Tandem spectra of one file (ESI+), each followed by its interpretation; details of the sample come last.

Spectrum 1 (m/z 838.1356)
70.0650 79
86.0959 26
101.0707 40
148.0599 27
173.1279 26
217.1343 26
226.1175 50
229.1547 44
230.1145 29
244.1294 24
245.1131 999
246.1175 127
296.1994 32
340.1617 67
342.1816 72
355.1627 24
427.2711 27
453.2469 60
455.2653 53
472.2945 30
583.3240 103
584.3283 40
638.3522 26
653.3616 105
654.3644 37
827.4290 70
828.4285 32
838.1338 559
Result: Not annotated. Elutes at 7.5 min.

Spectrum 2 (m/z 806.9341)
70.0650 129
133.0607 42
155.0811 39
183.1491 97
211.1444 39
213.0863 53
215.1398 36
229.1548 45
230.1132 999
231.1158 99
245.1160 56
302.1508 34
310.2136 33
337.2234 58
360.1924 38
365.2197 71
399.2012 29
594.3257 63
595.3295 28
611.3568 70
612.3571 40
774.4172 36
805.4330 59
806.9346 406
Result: Unknown. Elutes at 7.5 min.

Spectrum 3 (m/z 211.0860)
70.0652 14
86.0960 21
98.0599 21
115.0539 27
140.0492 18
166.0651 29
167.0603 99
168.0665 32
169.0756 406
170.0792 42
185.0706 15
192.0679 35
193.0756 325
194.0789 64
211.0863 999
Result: 1-acetyl beta carboline, C13H10N2O, [M+H]+, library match (level 2). SMILES CC(=O)c1nccc2c1[nH]c1ccccc12 Isomers are not excluded. (Harmala alkaloids). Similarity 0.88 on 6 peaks. Elutes at 7.6 min.
Assigned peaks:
211.0863 C13H11N2O+ precursor
193.0756 C13H9N2+
185.0706 C11H9N2O+
169.0756 C11H9N2+
167.0603 C11H7N2+
166.0651 C12H8N+

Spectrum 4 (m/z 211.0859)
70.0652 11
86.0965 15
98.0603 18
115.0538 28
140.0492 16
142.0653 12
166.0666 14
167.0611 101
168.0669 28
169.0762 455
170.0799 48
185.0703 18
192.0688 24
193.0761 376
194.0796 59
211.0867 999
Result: Level 2: 1-acetyl beta carboline | C13H10N2O | [M+H]+ | CC(=O)c1nccc2c1[nH]c1ccccc12. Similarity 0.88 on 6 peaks. Elutes at 7.6 min.
Assigned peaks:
211.0867 C13H11N2O+ precursor
193.0761 C13H9N2+
185.0703 C11H9N2O+
169.0762 C11H9N2+

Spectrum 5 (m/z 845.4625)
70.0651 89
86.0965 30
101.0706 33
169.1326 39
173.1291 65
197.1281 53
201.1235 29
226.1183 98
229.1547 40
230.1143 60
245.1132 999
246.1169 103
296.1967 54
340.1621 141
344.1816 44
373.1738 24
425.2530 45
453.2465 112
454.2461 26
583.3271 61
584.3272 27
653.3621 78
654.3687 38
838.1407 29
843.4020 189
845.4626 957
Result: No confident match or formula. Elutes at 7.6 min.

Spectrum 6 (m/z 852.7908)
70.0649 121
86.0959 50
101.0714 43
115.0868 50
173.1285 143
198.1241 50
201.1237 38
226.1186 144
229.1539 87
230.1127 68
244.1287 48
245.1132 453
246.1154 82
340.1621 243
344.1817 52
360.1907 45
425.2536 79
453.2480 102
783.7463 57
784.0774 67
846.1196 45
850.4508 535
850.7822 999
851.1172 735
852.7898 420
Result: No annotation. Elutes at 7.6 min.

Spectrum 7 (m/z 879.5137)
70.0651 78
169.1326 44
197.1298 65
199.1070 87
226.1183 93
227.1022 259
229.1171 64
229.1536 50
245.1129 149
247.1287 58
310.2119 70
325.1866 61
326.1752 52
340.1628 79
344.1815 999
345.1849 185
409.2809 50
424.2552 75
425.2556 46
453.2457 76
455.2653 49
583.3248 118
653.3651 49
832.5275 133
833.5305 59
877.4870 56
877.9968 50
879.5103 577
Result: Unknown. Elutes at 7.8 min.

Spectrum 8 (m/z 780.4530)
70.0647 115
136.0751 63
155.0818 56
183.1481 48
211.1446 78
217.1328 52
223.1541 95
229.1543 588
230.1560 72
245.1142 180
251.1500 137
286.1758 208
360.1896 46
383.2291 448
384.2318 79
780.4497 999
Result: Unknown. Elutes at 7.9 min.

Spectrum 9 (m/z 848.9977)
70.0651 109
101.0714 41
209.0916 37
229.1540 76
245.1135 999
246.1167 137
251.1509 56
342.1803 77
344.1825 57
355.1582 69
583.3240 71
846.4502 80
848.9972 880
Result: Not annotated. Elutes at 8.0 min.

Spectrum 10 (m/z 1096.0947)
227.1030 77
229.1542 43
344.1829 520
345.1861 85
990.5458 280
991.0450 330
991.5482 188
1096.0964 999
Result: Unknown. Elutes at 8.4 min.

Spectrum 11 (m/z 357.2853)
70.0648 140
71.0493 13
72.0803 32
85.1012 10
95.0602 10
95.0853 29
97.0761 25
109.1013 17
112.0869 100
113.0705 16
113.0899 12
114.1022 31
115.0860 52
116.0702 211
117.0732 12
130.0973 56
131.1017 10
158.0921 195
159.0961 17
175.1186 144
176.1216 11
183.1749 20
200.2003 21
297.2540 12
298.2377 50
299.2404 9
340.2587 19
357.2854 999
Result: Level 2: Arg-C12:0 | C18H36N4O3 | [M+H]+ | CCCCCCCCCCCC(=O)NC(CCCN=C(N)N)C(=O)O The spectrum does not place double bonds or branches. (Carboxylic acids and derivatives). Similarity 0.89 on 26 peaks. Elutes at 8.9 min.
Assigned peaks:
357.2854 C18H37N4O3+ precursor
340.2587 C18H34N3O3+
298.2377 C17H32NO3+
297.2540 C17H33N2O2+
200.2003 C12H26NO+
183.1749 C12H23O+
175.1186 C6H15N4O2+
158.0921 C6H12N3O2+
130.0973 C5H12N3O+
116.0702 C5H10NO2+
115.0860 C5H11N2O+
114.1022 C5H12N3+
113.0705 C5H9N2O+
112.0869 C5H10N3+
109.1013 C8H13+
97.0761 C5H9N2+
95.0853 C7H11+
95.0602 C5H7N2+
85.1012 C6H13+
72.0803 C4H10N+
71.0493 C4H7O+
70.0648 C4H8N+

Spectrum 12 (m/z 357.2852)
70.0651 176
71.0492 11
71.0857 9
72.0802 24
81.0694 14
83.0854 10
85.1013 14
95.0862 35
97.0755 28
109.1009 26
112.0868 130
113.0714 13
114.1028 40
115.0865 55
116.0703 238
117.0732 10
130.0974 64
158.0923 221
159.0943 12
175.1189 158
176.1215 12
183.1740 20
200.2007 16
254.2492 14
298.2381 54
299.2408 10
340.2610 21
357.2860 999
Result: [M+H]+ of Arg-C12:0 (C18H36N4O3); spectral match. CCCCCCCCCCCC(=O)NC(CCCN=C(N)N)C(=O)O The spectrum does not place double bonds or branches. Elutes at 8.9 min.
Assigned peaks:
357.2860 C18H37N4O3+ precursor
298.2381 C17H32NO3+
200.2007 C12H26NO+
183.1740 C12H23O+
175.1189 C6H15N4O2+
158.0923 C6H12N3O2+
130.0974 C5H12N3O+
116.0703 C5H10NO2+
115.0865 C5H11N2O+
114.1028 C5H12N3+
113.0714 C5H9N2O+
112.0868 C5H10N3+
109.1009 C8H13+
97.0755 C5H9N2+
95.0862 C7H11+
85.1013 C6H13+
83.0854 C6H11+
81.0694 C6H9+
72.0802 C4H10N+
71.0857 C5H11+
71.0492 C4H7O+
70.0651 C4H8N+

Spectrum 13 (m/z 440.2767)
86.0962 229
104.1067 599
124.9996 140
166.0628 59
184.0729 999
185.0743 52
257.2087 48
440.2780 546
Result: LPC 12:0, C20H42NO7P, [M+H]+; lysophosphatidylcholine by its class-specific fragments. Elutes at 9.3 min.
Assigned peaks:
440.2780 C20H43NO7P+ precursor
184.0729 C5H15NO4P+
166.0628 C5H13NO3P+
124.9996 C2H6O4P+
104.1067 C5H14NO+
86.0962 C5H12N+

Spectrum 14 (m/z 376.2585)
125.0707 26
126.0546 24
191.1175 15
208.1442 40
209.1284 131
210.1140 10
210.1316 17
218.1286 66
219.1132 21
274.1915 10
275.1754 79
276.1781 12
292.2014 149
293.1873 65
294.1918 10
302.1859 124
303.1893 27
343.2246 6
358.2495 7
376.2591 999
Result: The ion is C21H34N3O3+. Likely class: Benzene and substituted derivatives. Estimated probability 0.94. Elutes at 9.5 min.
Assigned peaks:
376.2591 C21H34N3O3+ precursor
358.2495 C21H32N3O2+
302.1859 C17H24N3O2+
293.1873 C19H23N3+•
292.2014 C16H26N3O2+
275.1754 C16H23N2O2+
274.1915 C16H24N3O+
219.1132 C12H15N2O2+
218.1286 C12H16N3O+
209.1284 C11H17N2O2+
208.1442 C11H18N3O+
191.1175 C11H15N2O+
126.0546 C6H8NO2+
125.0707 C6H9N2O+

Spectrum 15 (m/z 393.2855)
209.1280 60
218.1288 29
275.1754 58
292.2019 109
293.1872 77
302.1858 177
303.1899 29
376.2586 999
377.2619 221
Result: The ion is C21H37N4O3+. Likely class: Benzene and substituted derivatives. Estimated probability 0.97. Elutes at 9.5 min.
Assigned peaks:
376.2586 C21H34N3O3+
302.1858 C19H26O3+•
292.2019 C16H26N3O2+
275.1754 C16H23N2O2+
209.1280 C11H17N2O2+

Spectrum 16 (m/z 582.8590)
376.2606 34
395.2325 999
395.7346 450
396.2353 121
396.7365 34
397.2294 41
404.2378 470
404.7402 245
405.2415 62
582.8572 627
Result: Unknown. Elutes at 9.6 min.

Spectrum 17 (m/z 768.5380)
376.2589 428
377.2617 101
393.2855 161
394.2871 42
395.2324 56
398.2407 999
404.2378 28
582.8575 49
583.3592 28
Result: Unassigned. Elutes at 9.6 min.

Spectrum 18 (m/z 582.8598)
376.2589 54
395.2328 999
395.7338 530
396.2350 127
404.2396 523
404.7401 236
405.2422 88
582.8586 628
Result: Not annotated. Elutes at 9.6 min.

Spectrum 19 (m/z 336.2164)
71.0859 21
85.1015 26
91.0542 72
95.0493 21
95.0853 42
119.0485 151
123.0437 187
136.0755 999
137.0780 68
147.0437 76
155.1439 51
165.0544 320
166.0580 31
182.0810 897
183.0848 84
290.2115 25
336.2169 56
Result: [M+H]+ of C10:0 N-Acyl Tyrosine (C19H29NO4); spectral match. CCCCCCCCCC(=O)NC(Cc1ccc(O)cc1)C(=O)O Regioisomers cannot be ruled out by MS2. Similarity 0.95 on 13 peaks. Elutes at 9.7 min.
Assigned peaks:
336.2169 C19H30NO4+ precursor
290.2115 C18H28NO2+
182.0810 C9H12NO3+ (piece *NC(Cc1ccc(O)cc1)C(=O)O)
165.0544 C9H9O3+ (piece *C(Cc1ccc(O)cc1)C(=O)O)
147.0437 C9H7O2+
136.0755 C8H10NO+ tyrosine immonium
123.0437 C7H7O2+
119.0485 C8H7O+
95.0853 C7H11+
95.0493 C6H7O+ (piece *c1ccc(O)cc1)
91.0542 C7H7+ benzyl/tropylium
85.1015 C6H13+ (piece *CCCCCC)
71.0859 C5H11+ (piece *CCCCC)

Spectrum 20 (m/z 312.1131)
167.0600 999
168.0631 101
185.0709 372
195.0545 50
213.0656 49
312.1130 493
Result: Ion C20H14N3O+, likely [M+H]+ of C20H13N3O; structure open. Estimated probability 0.99. Elutes at 9.9 min.
Possible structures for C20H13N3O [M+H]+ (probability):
(1H-Indol-3-yl)(9H-pyrido[3,4-b]indol-1-yl)methanone, O=C(c1c[nH]c2ccccc12)c1nccc2c1[nH]c1ccccc12 50%
Marinoquinoline F, O=C(c1c[nH]c2ccccc12)c1nc2ccccc2c2cc[nH]c12 12%
something else 38%
Assigned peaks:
312.1130 C20H14N3O+ precursor
195.0545 C12H7N2O+
185.0709 C11H9N2O+
167.0600 C11H7N2+

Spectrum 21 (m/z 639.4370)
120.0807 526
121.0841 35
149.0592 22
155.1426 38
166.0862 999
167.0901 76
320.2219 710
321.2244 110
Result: The ion is C38H59N2O6+. Likely class: Carboxylic acids and derivatives. Estimated probability 0.97. Elutes at 11.4 min.
Assigned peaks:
320.2219 C19H30NO3+
166.0862 C9H12NO2+

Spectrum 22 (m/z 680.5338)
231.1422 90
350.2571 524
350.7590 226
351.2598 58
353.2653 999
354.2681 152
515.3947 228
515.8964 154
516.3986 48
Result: Unknown. Elutes at 14.7 min.

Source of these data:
Acquired on: impact
Run details: time: 48 h; medium: LB; run type: medium control; extract: solid-phase extraction
Study: Burkholderia trimethoprim LB
